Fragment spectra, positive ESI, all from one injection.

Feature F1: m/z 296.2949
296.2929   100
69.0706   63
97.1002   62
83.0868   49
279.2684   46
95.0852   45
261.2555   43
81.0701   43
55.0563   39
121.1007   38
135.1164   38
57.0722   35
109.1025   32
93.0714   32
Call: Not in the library, but it fragments like FA 22:1 amide offset by -42.0470 = -C3H6. Formula C19H37NO, [M+H]+. Probably C3H6 fewer (shorter chain); the site is not known. The link is tentative. RT 9.1 min.
Peaks:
296.2929 precursor
279.2684 C19H35O+ (loss of NH3)
261.2555 C19H33+ (loss of H2O + NH3)
135.1164 C10H15+
121.1007 C9H13+
109.1025 C8H13+
97.1002 C7H13+
95.0852 C7H11+
93.0714 C7H9+
83.0868 C6H11+
81.0701 C6H9+
69.0706 C5H9+

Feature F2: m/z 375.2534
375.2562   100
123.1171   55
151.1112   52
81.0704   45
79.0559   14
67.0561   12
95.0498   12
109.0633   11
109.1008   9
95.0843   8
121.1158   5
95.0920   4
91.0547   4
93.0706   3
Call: Composition C23H35O4+; not identified further. RT 9.6 min.
Peaks:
375.2562 precursor
151.1112 C10H15O+
123.1171 C9H15+
109.1008 C8H13+
109.0633 C7H9O+
95.0843 C7H11+
95.0498 C6H7O+
93.0706 C7H9+
91.0547 C7H7+
81.0704 C6H9+

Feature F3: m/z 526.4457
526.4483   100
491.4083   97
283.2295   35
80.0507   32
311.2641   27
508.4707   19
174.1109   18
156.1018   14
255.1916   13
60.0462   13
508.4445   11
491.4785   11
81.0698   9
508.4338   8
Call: Composition C31H60NO5+; not identified further. Class: Glycerolipids. RT 10.1 min.
Peaks:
526.4483 precursor
508.4338 C31H58NO4+ (loss of H2O)
491.4083 C31H55O4+ (loss of H2O + NH3)
174.1109 C8H16NO3+
156.1018 C8H14NO2+
81.0698 C6H9+

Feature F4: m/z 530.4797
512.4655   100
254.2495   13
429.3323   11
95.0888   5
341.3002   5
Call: Best ion formula, uncertain: C31H64NO5+. RT 10.2 min.
Peaks:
512.4655 C31H62NO4+ (loss of H2O)
254.2495 C16H32NO+

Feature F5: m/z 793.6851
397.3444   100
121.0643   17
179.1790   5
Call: Composition C56H89O2+; not identified further. RT 10.2 min.
Peaks:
397.3444 C28H45O+
179.1790 C13H23+
121.0643 C8H9O+

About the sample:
Source given for the study: unidentified soil organisms
Instrument: TripleTOF 5600
Material: soil
Method: positive mode, TripleTOF 5600
Data set: Nitrogen deposition soil samples
